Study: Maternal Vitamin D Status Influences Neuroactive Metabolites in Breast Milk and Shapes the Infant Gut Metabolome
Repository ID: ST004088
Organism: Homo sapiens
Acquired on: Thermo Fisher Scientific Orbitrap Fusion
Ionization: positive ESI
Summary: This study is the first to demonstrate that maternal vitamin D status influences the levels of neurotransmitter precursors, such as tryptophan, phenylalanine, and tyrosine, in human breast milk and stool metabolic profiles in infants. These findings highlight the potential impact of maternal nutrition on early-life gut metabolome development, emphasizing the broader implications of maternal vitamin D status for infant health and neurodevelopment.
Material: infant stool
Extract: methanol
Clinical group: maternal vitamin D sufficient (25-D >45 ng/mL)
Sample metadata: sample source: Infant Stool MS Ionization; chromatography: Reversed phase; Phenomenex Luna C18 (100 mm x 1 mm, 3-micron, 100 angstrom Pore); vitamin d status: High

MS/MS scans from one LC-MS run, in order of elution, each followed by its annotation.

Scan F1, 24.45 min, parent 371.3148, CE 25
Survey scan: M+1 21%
strong (>30%): 101.0596 [C5H9O2+] 111.0439 [C6H7O2+] 129.0544 [C6H9O3+] 147.0649 [C6H11O4+]
medium (5-30%): 71.0855 [C5H11+] 112.0474 130.0579 148.0684
weak (<5%): 83.0491 [C5H7O+] 102.0630 241.1799 [C14H25O3+ (*C(=O)CCCCC(=O)OCC(CC)CCCC)] 259.1905 [C14H27O4+ (*OC(=O)CCCCC(=O)OCC(CC)CCCC)]
Identity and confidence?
Putatively Di(2-ethylhexyl) adipate (C22H42O4, [M+H]+): CCCCC(CC)COC(=O)CCCCC(=O)OCC(CC)CCCC. (Fatty Acyls)

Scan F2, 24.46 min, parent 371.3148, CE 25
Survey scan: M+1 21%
strong (>30%): 101.0596 [C5H9O2+] 111.0440 [C6H7O2+] 129.0545 [C6H9O3+] 130.0579 147.0650 [C6H11O4+] 148.0684
medium (5-30%): 71.0855 [C5H11+] 102.0630 112.0474 149.0696
weak (<5%): 72.0889 83.0491 [C5H7O+] 131.0592 242.1828 260.1938
Best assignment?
[M+H]+ of C22H42O4. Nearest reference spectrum Di(2-ethylhexyl) adipate, CCC(CCCC)COC(=O)CCCCC(=O)OCC(CC)CCCC; the fit is partial, so an isomer is as likely. Compound class: Fatty Acyls.

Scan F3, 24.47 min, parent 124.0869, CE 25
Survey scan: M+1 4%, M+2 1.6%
strong (>30%): 124.0869 [C6H10N3+ (precursor)]
medium (5-30%): 83.0606 [C4H7N2+ (loss of C2H3N)]
weak (<5%): 82.0526 88.0232
What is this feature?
Composition C6H10N3+; not identified further. Estimated probability 1.00.

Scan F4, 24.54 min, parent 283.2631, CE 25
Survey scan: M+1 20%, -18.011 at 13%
strong (>30%): 57.0699 [C4H9+] 69.0699 [C5H9+] 71.0856 [C5H11+] 81.0699 [C6H9+] 83.0856 [C6H11+] 95.0854 [C7H11+] 97.0647 [C6H9O+] 97.1012 [C7H13+] 107.0855 [C8H11+] 121.1011 [C9H13+] 135.1169 [C10H15+] 139.1121 [C9H15O+] 149.1324 [C11H17+] 163.1480 177.1635 202.0777 247.2421 [C18H31+ (loss of 2 H2O)] 265.2528 [C18H33O+ (loss of H2O)]
What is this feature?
Composition C18H35O2+; not identified further. Estimated probability 1.00.

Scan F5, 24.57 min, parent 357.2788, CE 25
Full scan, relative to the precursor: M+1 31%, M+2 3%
strong (>30%): 357.2791 [C24H37O2+ (precursor)]
medium (5-30%): 81.0702 [C6H9+] 89.0875 101.0598 [C5H9O2+] 107.0854 [C8H11+] 109.1014 [C8H13+] 121.1008 [C9H13+] 133.1015 [C10H13+] 135.1171 [C10H15+] 147.0652 161.1326 [C12H17+] 163.1475 [C12H19+] 201.1642 [C15H21+] 202.0777 215.1788 [C16H23+] 243.2103 [C18H27+] 275.2017
weak (<5%): 247.1692 [C16H23O2+]
Identity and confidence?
Composition C24H37O2+; not identified further. Class: Steroids and steroid derivatives. Estimated probability 0.93.

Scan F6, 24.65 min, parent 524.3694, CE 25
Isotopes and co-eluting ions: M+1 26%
strong (>30%): 104.1069 [C5H14NO+] 184.0732 [C5H15NO4P+] 524.3708 [C26H55NO7P+ (precursor)]
medium (5-30%): 86.0965 [C5H12N+] 105.1104 185.0767 506.3607 [C26H53NO6P+ (loss of H2O)] 507.3639
weak (<5%): 124.9999 341.3053
Which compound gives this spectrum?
Lipid: LPC 18:0 (C26H54NO7P, [M+H]+).

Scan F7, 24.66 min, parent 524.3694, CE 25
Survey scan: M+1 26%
strong (>30%): 104.1070 [C5H14NO+] 184.0732 [C5H15NO4P+]
medium (5-30%): 86.0965 [C5H12N+] 105.1104 185.0767 186.0777 507.3637 508.3668
weak (<5%): 124.9998 342.3085
Which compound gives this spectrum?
lysophosphatidylcholine; LPC 18:0; C26H54NO7P; [M+H]+.

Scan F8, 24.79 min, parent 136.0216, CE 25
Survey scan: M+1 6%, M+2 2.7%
strong (>30%): 136.0215 [C7H6NS+ (precursor)]
medium (5-30%): 109.0106 [C6H5S+ (loss of HCN)]
weak (<5%): 65.0386 [C5H5+ (loss of C2HNS)] 75.9970 94.0654 95.0493 118.0650 129.8846
Best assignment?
Composition C7H6NS+; not identified further. Estimated probability 0.94.

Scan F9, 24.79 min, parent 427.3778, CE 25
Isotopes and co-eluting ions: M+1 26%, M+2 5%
strong (>30%): 85.1011 [C6H13+] 111.0440 [C6H7O2+] 129.0545 [C6H9O3+] 147.0650 [C6H11O4+] 149.0446 167.0554 269.2116 [C16H29O3+]
medium (5-30%): 71.0855 [C5H11+] 81.0261 99.1167 [C7H15+] 101.0597 [C5H9O2+] 130.0605 150.0445 150.9340 173.0323 202.0777 287.2210 [C16H31O4+] 350.4346
Annotation?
C26H51O4+; most likely C26H50O4 as [M+H]+. No structure assigned. Class: Fatty Acyls. Estimated probability 0.99.
Structure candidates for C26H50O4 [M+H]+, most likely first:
- bis(8-methylnonyl) hexanedioate, CC(C)CCCCCCCOC(=O)CCCCC(=O)OCCCCCCCC(C)C (0.13)
- didecyl hexanedioate, CCCCCCCCCCOC(=O)CCCCC(=O)OCCCCCCCCCC (0.05)
- CC(C)CCCC(C)CCOC(=O)CCCCC(=O)OCCC(C)CCCC(C)C (in silico) (0.04)
- bis(5-methyl-2-propan-2-ylhexyl) hexanedioate, CC(C)CCC(COC(=O)CCCCC(=O)OCC(CCC(C)C)C(C)C)C(C)C (0.04)
- bis(2-ethyloctyl) hexanedioate, CCCCCCC(CC)COC(=O)CCCCC(=O)OCC(CC)CCCCCC (0.04)
- other (0.70)

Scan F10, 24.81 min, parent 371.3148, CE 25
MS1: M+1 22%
strong (>30%): 101.0596 [C5H9O2+] 111.0440 [C6H7O2+] 129.0545 [C6H9O3+] 147.0650 [C6H11O4+]
medium (5-30%): 71.0856 [C5H11+]
weak (<5%): 83.0492 [C5H7O+] 112.0474 130.0580 148.0685 241.1797 [C14H25O3+ (*C(=O)CCCCC(=O)OCC(CC)CCCC)] 259.1903 [C14H27O4+ (*OC(=O)CCCCC(=O)OCC(CC)CCCC)]
What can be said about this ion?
[M+H]+ of Di(2-ethylhexyl) adipate (C22H42O4); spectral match. CCCCC(CC)COC(=O)CCCCC(=O)OCC(CC)CCCC. (Fatty Acyls)

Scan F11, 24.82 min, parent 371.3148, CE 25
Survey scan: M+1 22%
strong (>30%): 101.0596 [C5H9O2+] 111.0439 [C6H7O2+] 129.0544 [C6H9O3+] 147.0649 [C6H11O4+]
medium (5-30%): 71.0855 [C5H11+] 112.0473 130.0579 148.0684
weak (<5%): 83.0491 [C5H7O+] 102.0630 241.1798 [C14H25O3+ (*C(=O)CCCCC(=O)OCC(CC)CCCC)] 259.1904 [C14H27O4+ (*OC(=O)CCCCC(=O)OCC(CC)CCCC)]
Identity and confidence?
[M+H]+, C22H42O4, CCCCC(CC)COC(=O)CCCCC(=O)OCC(CC)CCCC, Di(2-ethylhexyl) adipate [level 2]. Class: Lipids and lipid-like molecules / Fatty Acyls.

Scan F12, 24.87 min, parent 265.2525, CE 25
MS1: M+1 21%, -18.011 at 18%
strong (>30%): 69.0699 [C5H9+] 95.0855 [C7H11+] 121.1011 [C9H13+] 135.1168 [C10H15+] 247.2420 [C18H31+ (loss of H2O)] 265.2527 [C18H33O+ (precursor)]
medium (5-30%): 55.0543 [C4H7+] 67.0542 [C5H7+] 81.0699 [C6H9+] 83.0856 [C6H11+] 93.0699 [C7H9+] 97.1010 [C7H13+] 98.9842 107.0856 [C8H11+] 109.1011 [C8H13+] 149.1326 [C11H17+] 202.0777 248.2458
Best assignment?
Composition C18H33O+; not identified further. Class: Fatty Acyls. Estimated probability 1.00.

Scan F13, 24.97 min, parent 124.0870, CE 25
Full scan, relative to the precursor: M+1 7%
strong (>30%): 124.0869 [C6H10N3+ (precursor)]
weak (<5%): 82.0527 83.0492 83.0604 [C4H7N2+ (loss of C2H3N)] 92.0369 [C5H4N2+•] 94.0319
Annotation?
Composition C6H10N3+; not identified further. Estimated probability 1.00.

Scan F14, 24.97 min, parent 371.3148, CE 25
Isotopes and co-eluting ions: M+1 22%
strong (>30%): 101.0597 [C5H9O2+] 111.0440 [C6H7O2+] 129.0545 [C6H9O3+] 147.0650 [C6H11O4+]
medium (5-30%): 71.0856 [C5H11+]
weak (<5%): 83.0492 [C5H7O+] 112.0475 130.0580 148.0685 241.1796 [C14H25O3+ (*C(=O)CCCCC(=O)OCC(CC)CCCC)] 259.1904 [C14H27O4+ (*OC(=O)CCCCC(=O)OCC(CC)CCCC)]
Identity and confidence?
[M+H]+ of Di(2-ethylhexyl) adipate (C22H42O4); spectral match. CCCCC(CC)COC(=O)CCCCC(=O)OCC(CC)CCCC. Class: Fatty Acyls.

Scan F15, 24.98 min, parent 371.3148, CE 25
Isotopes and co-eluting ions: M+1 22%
strong (>30%): 101.0596 [C5H9O2+] 111.0439 [C6H7O2+] 129.0544 [C6H9O3+] 147.0649 [C6H11O4+]
medium (5-30%): 71.0855 [C5H11+] 112.0474 130.0579 148.0684
weak (<5%): 83.0491 [C5H7O+] 102.0630 241.1798 [C14H25O3+ (*C(=O)CCCCC(=O)OCC(CC)CCCC)] 259.1905 [C14H27O4+ (*OC(=O)CCCCC(=O)OCC(CC)CCCC)]
What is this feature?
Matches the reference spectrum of Di(2-ethylhexyl) adipate. Formula C22H42O4, ion [M+H]+, structure CCCCC(CC)COC(=O)CCCCC(=O)OCC(CC)CCCC. (Lipids and lipid-like molecules > Fatty Acyls)

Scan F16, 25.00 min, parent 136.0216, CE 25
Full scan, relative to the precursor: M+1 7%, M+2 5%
strong (>30%): 136.0215 [C7H6NS+ (precursor)]
weak (<5%): 94.0653 109.0106 [C6H5S+ (loss of HCN)] 116.8686
What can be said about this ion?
Composition C7H6NS+; not identified further. Estimated probability 0.92.

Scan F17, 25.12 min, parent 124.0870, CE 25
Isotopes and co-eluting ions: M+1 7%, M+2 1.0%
strong (>30%): 124.0868 [C6H10N3+ (precursor)]
weak (<5%): 82.0526 83.0492 83.0604 [C4H7N2+ (loss of C2H3N)] 115.0059
Identity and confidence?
Composition C6H10N3+; not identified further. Estimated probability 1.00.

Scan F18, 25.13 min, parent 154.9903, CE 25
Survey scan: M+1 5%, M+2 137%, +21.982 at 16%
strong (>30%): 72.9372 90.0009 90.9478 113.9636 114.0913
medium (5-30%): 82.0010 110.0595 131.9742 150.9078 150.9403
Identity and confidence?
No annotation.

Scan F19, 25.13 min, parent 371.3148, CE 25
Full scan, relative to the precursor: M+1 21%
strong (>30%): 101.0597 [C5H9O2+] 111.0440 [C6H7O2+] 129.0545 [C6H9O3+] 147.0650 [C6H11O4+]
medium (5-30%): 71.0856 [C5H11+]
weak (<5%): 83.0492 [C5H7O+] 130.0581 148.0685 241.1797 [C14H25O3+ (*C(=O)CCCCC(=O)OCC(CC)CCCC)] 259.1904 [C14H27O4+ (*OC(=O)CCCCC(=O)OCC(CC)CCCC)]
Which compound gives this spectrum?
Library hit: Di(2-ethylhexyl) adipate; C22H42O4; [M+H]+; CCCCC(CC)COC(=O)CCCCC(=O)OCC(CC)CCCC. Compound class: Lipids and lipid-like molecules > Fatty Acyls.

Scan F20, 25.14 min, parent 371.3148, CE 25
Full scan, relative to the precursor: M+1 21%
strong (>30%): 101.0596 [C5H9O2+] 111.0440 [C6H7O2+] 129.0544 [C6H9O3+] 147.0650 [C6H11O4+]
medium (5-30%): 71.0855 [C5H11+] 112.0474 130.0579 148.0684
weak (<5%): 83.0492 [C5H7O+] 102.0630 241.1799 [C14H25O3+ (*C(=O)CCCCC(=O)OCC(CC)CCCC)] 259.1906 [C14H27O4+ (*OC(=O)CCCCC(=O)OCC(CC)CCCC)]
Annotation?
Putatively Di(2-ethylhexyl) adipate (C22H42O4, [M+H]+): CCCCC(CC)COC(=O)CCCCC(=O)OCC(CC)CCCC. Belongs to Lipids and lipid-like molecules > Fatty Acyls.
